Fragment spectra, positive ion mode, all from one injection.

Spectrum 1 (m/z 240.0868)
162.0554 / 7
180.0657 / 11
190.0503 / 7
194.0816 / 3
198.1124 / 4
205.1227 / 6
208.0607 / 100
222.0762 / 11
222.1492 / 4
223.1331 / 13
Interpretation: Likely formula C11H13NO5 ([M+H]+, ion C11H14NO5+). (p = 0.92). It comes off at 12.9 min.
Annotated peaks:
- m/z 222.0762 C11H12NO4+
- m/z 208.0607 C10H10NO4+
- m/z 190.0503 C10H8NO3+
- m/z 180.0657 C9H10NO3+
- m/z 162.0554 C9H8NO2+

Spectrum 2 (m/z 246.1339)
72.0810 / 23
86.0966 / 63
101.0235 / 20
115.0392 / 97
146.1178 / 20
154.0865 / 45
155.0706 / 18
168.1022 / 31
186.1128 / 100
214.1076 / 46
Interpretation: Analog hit: 2-(3-carboxypropanoylamino)-3-methylpentanoic acid | CCC(C)C(N=C(O)CCC(=O)O)C(=O)O | [M+H]+ | delta +14.0157 | +CH2. That gives C11H19NO5 ([M+H]+). The scaffold is a hypothesis. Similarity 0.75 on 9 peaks. It comes off at 12.9 min.
Annotated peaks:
- m/z 214.1076 C10H16NO4+
- m/z 186.1128 C9H16NO3+
- m/z 168.1022 C9H14NO2+
- m/z 146.1178 C7H16NO2+
- m/z 115.0392 C5H7O3+
- m/z 101.0235 C4H5O3+
- m/z 86.0966 C5H12N+

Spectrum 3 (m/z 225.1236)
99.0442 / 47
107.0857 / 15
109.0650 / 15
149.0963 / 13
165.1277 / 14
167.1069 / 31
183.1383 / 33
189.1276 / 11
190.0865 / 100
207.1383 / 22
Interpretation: Ion formula C11H17N2O3+; adduct and structure open. Another ion of the same compound would help confirm this. (p = 0.95). It comes off at 12.9 min.
Annotated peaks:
- m/z 190.0865 C11H12NO2+
- m/z 167.1069 C10H15O2+
- m/z 149.0963 C10H13O+
- m/z 109.0650 C7H9O+
- m/z 107.0857 C8H11+
- m/z 99.0442 C5H7O2+

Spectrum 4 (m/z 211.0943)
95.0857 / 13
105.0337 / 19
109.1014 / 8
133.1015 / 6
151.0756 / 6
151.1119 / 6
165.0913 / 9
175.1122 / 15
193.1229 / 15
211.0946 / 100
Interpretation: Likely formula C9H16O4 ([M+Na]+, ion C9H16NaO4+). Likely class: Fatty Acyls. Another ion of the same compound would help confirm this. (p = 0.91). It comes off at 13.1 min.
Annotated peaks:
- m/z 211.0946 C9H16NaO4+ precursor
- m/z 151.0756 C9H11O2+
- m/z 109.1014 C8H13+
- m/z 105.0337 C7H5O+
- m/z 95.0857 C7H11+

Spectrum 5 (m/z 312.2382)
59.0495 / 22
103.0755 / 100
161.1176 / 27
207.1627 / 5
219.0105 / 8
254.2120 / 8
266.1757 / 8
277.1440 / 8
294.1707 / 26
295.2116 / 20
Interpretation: Likely formula C14H30O6 ([M+NH4]+, ion C14H34NO6+). Likely class: Organooxygen compounds. (p = 0.96). It comes off at 13.1 min.
Annotated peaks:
- m/z 295.2116 C14H31O6+
- m/z 161.1176 C8H17O3+
- m/z 103.0755 C5H11O2+
- m/z 59.0495 C3H7O+

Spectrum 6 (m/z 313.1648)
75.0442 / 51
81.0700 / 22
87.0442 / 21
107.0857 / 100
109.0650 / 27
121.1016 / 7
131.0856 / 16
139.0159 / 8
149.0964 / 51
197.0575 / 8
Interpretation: Ion formula C16H25O6+; adduct and structure open. (p = 1.00). It comes off at 13.1 min.
Annotated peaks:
- m/z 149.0964 C10H13O+
- m/z 131.0856 C10H11+
- m/z 109.0650 C7H9O+
- m/z 107.0857 C8H11+
- m/z 87.0442 C4H7O2+
- m/z 81.0700 C6H9+
- m/z 75.0442 C3H7O2+

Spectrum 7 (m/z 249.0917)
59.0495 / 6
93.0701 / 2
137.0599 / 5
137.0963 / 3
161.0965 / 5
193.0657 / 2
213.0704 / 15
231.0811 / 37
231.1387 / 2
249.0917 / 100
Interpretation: Best ion formula, uncertain: C17H13O2+. (p = 0.51). It comes off at 13.1 min.
Annotated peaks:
- m/z 249.0917 C17H13O2+ precursor
- m/z 231.0811 C17H11O+
- m/z 213.0704 C17H9+
- m/z 193.0657 C14H9O+

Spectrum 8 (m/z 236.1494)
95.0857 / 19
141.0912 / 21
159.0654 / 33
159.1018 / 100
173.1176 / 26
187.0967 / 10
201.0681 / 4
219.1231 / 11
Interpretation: Ion formula C10H22NO5+; adduct and structure open. (p = 1.00). It comes off at 13.2 min.
Annotated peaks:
- m/z 219.1231 C10H19O5+
- m/z 187.0967 C9H15O4+
- m/z 173.1176 C9H17O3+
- m/z 159.1018 C8H15O3+
- m/z 159.0654 C7H11O4+
- m/z 141.0912 C8H13O2+
- m/z 95.0857 C7H11+

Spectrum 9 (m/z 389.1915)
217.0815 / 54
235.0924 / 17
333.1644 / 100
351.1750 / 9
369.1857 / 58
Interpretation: Not annotated. It comes off at 13.3 min.

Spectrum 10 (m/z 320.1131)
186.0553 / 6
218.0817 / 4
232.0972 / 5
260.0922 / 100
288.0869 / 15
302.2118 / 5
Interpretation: Likely formula C16H17NO6 ([M+H]+, ion C16H18NO6+). (p = 0.90). It comes off at 13.4 min.
Annotated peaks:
- m/z 288.0869 C15H14NO5+
- m/z 260.0922 C14H14NO4+
- m/z 232.0972 C13H14NO3+
- m/z 186.0553 C11H8NO2+

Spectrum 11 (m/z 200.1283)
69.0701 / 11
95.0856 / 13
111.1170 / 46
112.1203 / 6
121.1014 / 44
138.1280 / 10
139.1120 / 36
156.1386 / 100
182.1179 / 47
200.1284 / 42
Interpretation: Ion formula C10H18NO3+; adduct and structure open. (p = 1.00). It comes off at 13.5 min.
Annotated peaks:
- m/z 200.1284 C10H18NO3+ precursor
- m/z 182.1179 C10H16NO2+
- m/z 156.1386 C9H18NO+
- m/z 139.1120 C9H15O+
- m/z 138.1280 C9H16N+
- m/z 111.1170 C8H15+
- m/z 95.0856 C7H11+
- m/z 69.0701 C5H9+

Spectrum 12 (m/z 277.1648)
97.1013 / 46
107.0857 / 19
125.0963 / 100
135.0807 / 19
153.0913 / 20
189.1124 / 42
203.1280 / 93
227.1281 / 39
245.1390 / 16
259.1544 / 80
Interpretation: Likely formula C13H24O6 ([M+H]+, ion C13H25O6+). (p = 0.99). It comes off at 13.5 min.
Annotated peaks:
- m/z 259.1544 C13H23O5+
- m/z 245.1390 C12H21O5+
- m/z 227.1281 C12H19O4+
- m/z 203.1280 C10H19O4+
- m/z 189.1124 C9H17O4+
- m/z 135.0807 C9H11O+
- m/z 125.0963 C8H13O+
- m/z 107.0857 C8H11+
- m/z 97.1013 C7H13+
Chance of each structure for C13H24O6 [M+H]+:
- 9-O-(2,3-dihydroxypropyl) 1-O-methyl nonanedioate, COC(=O)CCCCCCCC(=O)OCC(O)CO (in silico) (14%)
- other (86%)

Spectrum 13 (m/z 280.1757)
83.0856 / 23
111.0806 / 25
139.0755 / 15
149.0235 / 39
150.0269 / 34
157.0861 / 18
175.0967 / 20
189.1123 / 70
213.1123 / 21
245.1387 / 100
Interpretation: Likely formula C12H22O6 ([M+NH4]+, ion C12H26NO6+). (p = 0.98). It comes off at 13.5 min.
Annotated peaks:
- m/z 245.1387 C12H21O5+
- m/z 213.1123 C11H17O4+
- m/z 189.1123 C9H17O4+
- m/z 175.0967 C8H15O4+
- m/z 139.0755 C8H11O2+
- m/z 111.0806 C7H11O+
- m/z 83.0856 C6H11+

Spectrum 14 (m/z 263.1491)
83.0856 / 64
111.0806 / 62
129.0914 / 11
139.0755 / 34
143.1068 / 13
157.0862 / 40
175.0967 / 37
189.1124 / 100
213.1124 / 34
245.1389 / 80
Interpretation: Likely formula C12H22O6 ([M+H]+, ion C12H23O6+). (p = 0.99). It comes off at 13.5 min.
Annotated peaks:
- m/z 245.1389 C12H21O5+
- m/z 213.1124 C11H17O4+
- m/z 189.1124 C9H17O4+
- m/z 175.0967 C8H15O4+
- m/z 157.0862 C8H13O3+
- m/z 143.1068 C8H15O2+
- m/z 139.0755 C8H11O2+
- m/z 129.0914 C7H13O2+
- m/z 111.0806 C7H11O+
- m/z 83.0856 C6H11+

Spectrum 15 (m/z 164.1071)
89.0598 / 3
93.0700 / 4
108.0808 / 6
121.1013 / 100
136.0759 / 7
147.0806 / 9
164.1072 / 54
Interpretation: Ion formula C10H14NO+; adduct and structure open. Likely class: Benzene and substituted derivatives. (p = 1.00). It comes off at 13.5 min.
Annotated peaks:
- m/z 164.1072 C10H14NO+ precursor
- m/z 147.0806 C10H11O+
- m/z 136.0759 C8H10NO+
- m/z 108.0808 C7H10N+
- m/z 93.0700 C7H9+

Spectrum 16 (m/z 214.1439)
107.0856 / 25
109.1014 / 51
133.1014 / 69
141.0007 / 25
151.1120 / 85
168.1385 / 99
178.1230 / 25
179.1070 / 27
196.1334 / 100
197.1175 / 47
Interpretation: Likely formula C11H19NO3 ([M+H]+, ion C11H20NO3+). (p = 0.92). It comes off at 13.5 min.
Annotated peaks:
- m/z 197.1175 C11H17O3+
- m/z 196.1334 C11H18NO2+
- m/z 179.1070 C11H15O2+
- m/z 178.1230 C11H16NO+
- m/z 168.1385 C10H18NO+
- m/z 151.1120 C10H15O+
- m/z 133.1014 C10H13+
- m/z 109.1014 C8H13+
- m/z 107.0856 C8H11+

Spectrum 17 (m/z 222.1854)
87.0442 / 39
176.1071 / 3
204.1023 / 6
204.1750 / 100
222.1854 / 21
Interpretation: Likely formula C14H23NO ([M+H]+, ion C14H24NO+). (p = 0.97). It comes off at 13.6 min.
Annotated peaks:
- m/z 222.1854 C14H24NO+ precursor
- m/z 204.1750 C14H22N+

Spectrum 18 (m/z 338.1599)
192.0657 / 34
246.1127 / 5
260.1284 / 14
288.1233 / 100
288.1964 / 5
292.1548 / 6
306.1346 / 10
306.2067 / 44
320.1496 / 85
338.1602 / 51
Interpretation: Likely formula C17H23NO6 ([M+H]+, ion C17H24NO6+). (p = 0.96). It comes off at 13.6 min.
Annotated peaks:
- m/z 338.1602 C17H24NO6+ precursor
- m/z 320.1496 C17H22NO5+
- m/z 306.1346 C16H20NO5+
- m/z 292.1548 C16H22NO4+
- m/z 288.1233 C16H18NO4+
- m/z 260.1284 C15H18NO3+
- m/z 246.1127 C14H16NO3+
- m/z 192.0657 C10H10NO3+

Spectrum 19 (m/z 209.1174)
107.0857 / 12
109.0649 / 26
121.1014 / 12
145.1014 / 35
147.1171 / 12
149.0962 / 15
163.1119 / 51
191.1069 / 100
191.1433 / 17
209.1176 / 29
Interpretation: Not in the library, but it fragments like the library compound (CC(C(=O)O)=C1CCC2(C)CCC(=O)C(C)C2C1=O) offset by -56.0262 = -C3H4O. So [M+H]+ of C12H16O3. Treat the relationship as a lead only. It comes off at 13.7 min.
Annotated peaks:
- m/z 209.1176 C12H17O3+ precursor
- m/z 191.1069 C12H15O2+
- m/z 163.1119 C11H15O+
- m/z 149.0962 C10H13O+
- m/z 147.1171 C11H15+
- m/z 145.1014 C11H13+
- m/z 109.0649 C7H9O+
- m/z 107.0857 C8H11+

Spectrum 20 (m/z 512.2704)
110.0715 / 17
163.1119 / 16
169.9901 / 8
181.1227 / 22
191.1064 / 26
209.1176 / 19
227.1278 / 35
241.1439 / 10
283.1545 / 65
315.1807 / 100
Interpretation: Likely formula C22H38O12 ([M+NH4]+, ion C22H42NO12+). (p = 0.97). It comes off at 13.7 min.
Annotated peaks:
- m/z 315.1807 C16H27O6+
- m/z 241.1439 C13H21O4+
- m/z 227.1278 C12H19O4+
- m/z 209.1176 C12H17O3+
- m/z 191.1064 C12H15O2+
- m/z 181.1227 C11H17O2+
- m/z 163.1119 C11H15O+

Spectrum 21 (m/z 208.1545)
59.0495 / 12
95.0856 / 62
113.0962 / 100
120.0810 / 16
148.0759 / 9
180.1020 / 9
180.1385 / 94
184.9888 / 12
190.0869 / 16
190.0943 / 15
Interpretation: Ion formula C9H22NO4+; adduct and structure open. (p = 0.97). It comes off at 13.7 min.
Annotated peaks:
- m/z 113.0962 C7H13O+
- m/z 95.0856 C7H11+
- m/z 59.0495 C3H7O+

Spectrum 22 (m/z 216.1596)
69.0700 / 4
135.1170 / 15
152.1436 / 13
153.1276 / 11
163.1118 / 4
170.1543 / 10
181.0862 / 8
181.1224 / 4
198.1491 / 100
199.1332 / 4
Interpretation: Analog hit: a known compound | CCCC(C)CC(CN)CC(=O)O | [M+H]+ | delta +27.9949 | +CO. Formula C11H21NO3, [M+H]+. The formula is firmer than the structure. It comes off at 13.7 min.
Annotated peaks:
- m/z 199.1332 C11H19O3+
- m/z 198.1491 C11H20NO2+
- m/z 181.1224 C11H17O2+
- m/z 170.1543 C10H20NO+
- m/z 163.1118 C11H15O+
- m/z 153.1276 C10H17O+
- m/z 152.1436 C10H18N+
- m/z 135.1170 C10H15+
- m/z 69.0700 C5H9+

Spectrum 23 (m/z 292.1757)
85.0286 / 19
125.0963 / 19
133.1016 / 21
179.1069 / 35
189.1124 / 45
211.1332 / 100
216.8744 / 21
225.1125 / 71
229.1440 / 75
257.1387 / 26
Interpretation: Likely formula C13H22O6 ([M+NH4]+, ion C13H26NO6+). (p = 0.98). It comes off at 13.8 min.
Annotated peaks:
- m/z 257.1387 C13H21O5+
- m/z 229.1440 C12H21O4+
- m/z 225.1125 C12H17O4+
- m/z 211.1332 C12H19O3+
- m/z 189.1124 C9H17O4+
- m/z 179.1069 C11H15O2+
- m/z 133.1016 C10H13+
- m/z 125.0963 C8H13O+
- m/z 85.0286 C4H5O2+

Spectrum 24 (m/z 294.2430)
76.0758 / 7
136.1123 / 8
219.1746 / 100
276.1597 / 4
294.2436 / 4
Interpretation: Ion formula C18H32NO2+; adduct and structure open. Likely class: Benzene and substituted derivatives. (p = 1.00). It comes off at 13.8 min.
Annotated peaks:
- m/z 294.2436 C18H32NO2+ precursor
- m/z 219.1746 C15H23O+
- m/z 136.1123 C9H14N+
- m/z 76.0758 C3H10NO+

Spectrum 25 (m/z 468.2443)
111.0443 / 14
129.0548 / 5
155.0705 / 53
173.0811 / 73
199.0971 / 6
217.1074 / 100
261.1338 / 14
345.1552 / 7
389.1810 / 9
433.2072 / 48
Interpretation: Likely formula C20H34O11 ([M+NH4]+, ion C20H38NO11+). Likely class: Carboxylic acids and derivatives. (p = 0.96). It comes off at 13.9 min.
Annotated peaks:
- m/z 433.2072 C20H33O10+
- m/z 389.1810 C18H29O9+
- m/z 261.1338 C12H21O6+
- m/z 217.1074 C10H17O5+
- m/z 199.0971 C10H15O4+
- m/z 173.0811 C8H13O4+
- m/z 155.0705 C8H11O3+
- m/z 129.0548 C6H9O3+
- m/z 111.0443 C6H7O2+
Chance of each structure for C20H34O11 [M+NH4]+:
- O=C(O)CCCCC(=O)OCCOCCOCCOCCOC(=O)CCCCC(=O)O (7%)
- O=C(CCCCC(=O)OCCOCCOC(=O)CCCCC(=O)OCCO)OCCO (in silico) (5%)
- other (88%)

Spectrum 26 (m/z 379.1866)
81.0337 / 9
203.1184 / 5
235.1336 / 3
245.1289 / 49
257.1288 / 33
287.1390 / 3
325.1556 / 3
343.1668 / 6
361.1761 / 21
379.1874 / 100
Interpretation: Likely formula C19H26N2O6 ([M+H]+, ion C19H27N2O6+). (p = 0.96). It comes off at 14.0 min.
Annotated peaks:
- m/z 379.1874 C19H27N2O6+ precursor
- m/z 361.1761 C19H25N2O5+
- m/z 325.1556 C19H21N2O3+
- m/z 287.1390 C16H19N2O3+
- m/z 257.1288 C15H17N2O2+
- m/z 245.1289 C14H17N2O2+
- m/z 235.1336 C14H19O3+
- m/z 203.1184 C12H15N2O+
- m/z 81.0337 C5H5O+
Chance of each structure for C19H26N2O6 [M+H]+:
- Cc1cc2c3c(c1C)C(C)CCn3c(=O)c(=O)n2CC(O)C(O)C(O)CO (43%)
- CC(O)C(O)C(O)C(O)C1N2CC3(C)CN1CC1(C=C(C=O)C(=O)C=C31)C2 (in silico) (5%)
- other (52%)

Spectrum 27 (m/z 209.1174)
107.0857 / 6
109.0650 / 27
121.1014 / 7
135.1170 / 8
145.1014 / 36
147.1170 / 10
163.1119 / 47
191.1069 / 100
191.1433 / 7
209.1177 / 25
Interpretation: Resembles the [M+H]+ spectrum of a known compound (CC(C(=O)O)=C1CCC2(C)CCC(=O)C(C)C2C1=O, m/z 265.1434); the precursor differs by -C3H4O. Ion C12H17O3+, neutral C12H16O3. The scaffold is a hypothesis. It comes off at 14.1 min.
Annotated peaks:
- m/z 209.1177 C12H17O3+ precursor
- m/z 191.1069 C12H15O2+
- m/z 163.1119 C11H15O+
- m/z 147.1170 C11H15+
- m/z 145.1014 C11H13+
- m/z 135.1170 C10H15+
- m/z 109.0650 C7H9O+
- m/z 107.0857 C8H11+

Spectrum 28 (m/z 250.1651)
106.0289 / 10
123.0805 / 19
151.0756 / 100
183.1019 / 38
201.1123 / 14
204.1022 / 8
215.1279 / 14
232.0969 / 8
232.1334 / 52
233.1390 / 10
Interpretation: Likely formula C11H20O5 ([M+NH4]+, ion C11H24NO5+). (p = 0.98). It comes off at 14.3 min.
Annotated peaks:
- m/z 215.1279 C11H19O4+
- m/z 201.1123 C10H17O4+
- m/z 183.1019 C10H15O3+
- m/z 151.0756 C9H11O2+
- m/z 123.0805 C8H11O+

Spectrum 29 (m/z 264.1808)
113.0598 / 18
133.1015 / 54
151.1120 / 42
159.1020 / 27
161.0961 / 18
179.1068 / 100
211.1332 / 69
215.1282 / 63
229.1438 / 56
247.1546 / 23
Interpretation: Likely formula C12H22O5 ([M+NH4]+, ion C12H26NO5+). (p = 1.00). It comes off at 14.3 min.
Annotated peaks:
- m/z 247.1546 C12H23O5+
- m/z 229.1438 C12H21O4+
- m/z 215.1282 C11H19O4+
- m/z 211.1332 C12H19O3+
- m/z 179.1068 C11H15O2+
- m/z 161.0961 C11H13O+
- m/z 159.1020 C8H15O3+
- m/z 151.1120 C10H15O+
- m/z 133.1015 C10H13+
- m/z 113.0598 C6H9O2+

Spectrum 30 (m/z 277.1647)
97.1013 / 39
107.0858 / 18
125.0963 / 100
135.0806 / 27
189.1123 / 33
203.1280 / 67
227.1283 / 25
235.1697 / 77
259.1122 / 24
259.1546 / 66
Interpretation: Likely formula C13H24O6 ([M+H]+, ion C13H25O6+). (p = 0.94). It comes off at 14.4 min.
Annotated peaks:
- m/z 259.1546 C13H23O5+
- m/z 227.1283 C12H19O4+
- m/z 203.1280 C10H19O4+
- m/z 189.1123 C9H17O4+
- m/z 135.0806 C9H11O+
- m/z 125.0963 C8H13O+
- m/z 107.0858 C8H11+
- m/z 97.1013 C7H13+
Chance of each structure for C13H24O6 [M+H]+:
- 9-O-(2,3-dihydroxypropyl) 1-O-methyl nonanedioate, COC(=O)CCCCCCCC(=O)OCC(O)CO (in silico) (7%)
- other (93%)

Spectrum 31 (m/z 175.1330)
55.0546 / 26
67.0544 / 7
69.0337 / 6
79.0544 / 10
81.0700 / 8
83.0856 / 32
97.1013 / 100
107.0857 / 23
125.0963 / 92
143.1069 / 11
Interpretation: Likely formula C9H18O3 ([M+H]+, ion C9H19O3+). (p = 0.98). It comes off at 14.4 min.
Annotated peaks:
- m/z 143.1069 C8H15O2+
- m/z 125.0963 C8H13O+
- m/z 107.0857 C8H11+
- m/z 97.1013 C7H13+
- m/z 83.0856 C6H11+
- m/z 81.0700 C6H9+
- m/z 79.0544 C6H7+
- m/z 69.0337 C4H5O+
- m/z 67.0544 C5H7+
- m/z 55.0546 C4H7+
Chance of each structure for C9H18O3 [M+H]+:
- Methyl 8-hydroxyoctanoate, COC(=O)CCCCCCCO (39%)
- CCCCCC(O)CC(=O)OC (3%)
- other (58%)

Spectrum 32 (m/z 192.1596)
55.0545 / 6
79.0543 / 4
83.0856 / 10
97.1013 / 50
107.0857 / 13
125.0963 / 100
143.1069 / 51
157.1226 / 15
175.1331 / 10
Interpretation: Ion formula C9H22NO3+; adduct and structure open. (p = 1.00). It comes off at 14.4 min.
Annotated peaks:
- m/z 175.1331 C9H19O3+
- m/z 157.1226 C9H17O2+
- m/z 143.1069 C8H15O2+
- m/z 125.0963 C8H13O+
- m/z 107.0857 C8H11+
- m/z 97.1013 C7H13+
- m/z 83.0856 C6H11+
- m/z 55.0545 C4H7+

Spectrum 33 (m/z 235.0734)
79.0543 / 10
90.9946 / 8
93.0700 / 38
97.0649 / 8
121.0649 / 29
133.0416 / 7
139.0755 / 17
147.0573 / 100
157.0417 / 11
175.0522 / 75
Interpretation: Ion formula C11H16KO3+; adduct and structure open. Another ion of the same compound would help confirm this. (p = 0.93). It comes off at 14.5 min.
Annotated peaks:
- m/z 175.0522 C9H12KO+
- m/z 157.0417 C9H10K+
- m/z 147.0573 C8H12K+
- m/z 139.0755 C8H11O2+
- m/z 133.0416 C7H10K+
- m/z 121.0649 C8H9O+
- m/z 97.0649 C6H9O+
- m/z 93.0700 C7H9+
- m/z 90.9946 C4H4K+
- m/z 79.0543 C6H7+

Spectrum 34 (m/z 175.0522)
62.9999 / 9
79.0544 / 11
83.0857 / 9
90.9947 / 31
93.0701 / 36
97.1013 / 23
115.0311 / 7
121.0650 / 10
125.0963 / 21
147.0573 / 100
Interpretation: Ion formula C8H12ClO2+; adduct and structure open. (p = 0.99). It comes off at 14.5 min.
Annotated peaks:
- m/z 147.0573 C7H12ClO+
- m/z 121.0650 C8H9O+
- m/z 115.0311 C6H8Cl+
- m/z 93.0701 C7H9+
- m/z 90.9947 C3H4ClO+
- m/z 83.0857 C6H11+
- m/z 79.0544 C6H7+
- m/z 62.9999 C2H4Cl+

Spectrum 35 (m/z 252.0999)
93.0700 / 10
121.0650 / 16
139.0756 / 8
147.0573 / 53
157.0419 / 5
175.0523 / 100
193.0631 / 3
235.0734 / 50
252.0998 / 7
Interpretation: Likely formula C10H15ClO4 ([M+NH4]+, ion C10H19ClNO4+). (p = 0.96). It comes off at 14.5 min.
Annotated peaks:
- m/z 252.0998 C10H19ClNO4+ precursor
- m/z 235.0734 C10H16ClO4+
- m/z 175.0523 C8H12ClO2+
- m/z 157.0419 C8H10ClO+
- m/z 147.0573 C7H12ClO+
- m/z 139.0756 C8H11O2+
- m/z 121.0650 C8H9O+
- m/z 93.0700 C7H9+

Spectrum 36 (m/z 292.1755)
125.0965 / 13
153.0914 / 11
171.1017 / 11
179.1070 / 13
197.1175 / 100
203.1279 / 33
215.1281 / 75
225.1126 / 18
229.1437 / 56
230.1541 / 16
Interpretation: Ion formula C13H26NO6+; adduct and structure open. (p = 0.99). It comes off at 14.7 min.
Annotated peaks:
- m/z 229.1437 C12H21O4+
- m/z 225.1126 C12H17O4+
- m/z 215.1281 C11H19O4+
- m/z 203.1279 C10H19O4+
- m/z 197.1175 C11H17O3+
- m/z 179.1070 C11H15O2+
- m/z 171.1017 C9H15O3+
- m/z 153.0914 C9H13O2+
- m/z 125.0965 C8H13O+

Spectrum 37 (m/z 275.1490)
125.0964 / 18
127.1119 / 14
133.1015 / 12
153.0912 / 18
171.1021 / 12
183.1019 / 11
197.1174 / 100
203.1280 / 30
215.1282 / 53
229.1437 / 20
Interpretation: Likely formula C13H22O6 ([M+H]+, ion C13H23O6+). (p = 0.84). It comes off at 14.7 min.
Annotated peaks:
- m/z 229.1437 C12H21O4+
- m/z 215.1282 C11H19O4+
- m/z 203.1280 C10H19O4+
- m/z 197.1174 C11H17O3+
- m/z 183.1019 C10H15O3+
- m/z 171.1021 C9H15O3+
- m/z 153.0912 C9H13O2+
- m/z 133.1015 C10H13+
- m/z 127.1119 C8H15O+
- m/z 125.0964 C8H13O+

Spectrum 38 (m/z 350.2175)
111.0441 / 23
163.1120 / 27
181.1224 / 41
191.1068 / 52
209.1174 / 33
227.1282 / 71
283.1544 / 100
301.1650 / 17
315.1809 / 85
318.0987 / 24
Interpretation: Likely formula C16H28O7 ([M+NH4]+, ion C16H32NO7+). (p = 0.99). It comes off at 14.7 min.
Annotated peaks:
- m/z 315.1809 C16H27O6+
- m/z 301.1650 C15H25O6+
- m/z 283.1544 C15H23O5+
- m/z 191.1068 C12H15O2+
- m/z 181.1224 C11H17O2+
- m/z 163.1120 C11H15O+
- m/z 111.0441 C6H7O2+

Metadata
Source given for the study: environmental samples
Material: algae extract
Extract: PPL solid-phase extraction
Method: laboratory 24
Title: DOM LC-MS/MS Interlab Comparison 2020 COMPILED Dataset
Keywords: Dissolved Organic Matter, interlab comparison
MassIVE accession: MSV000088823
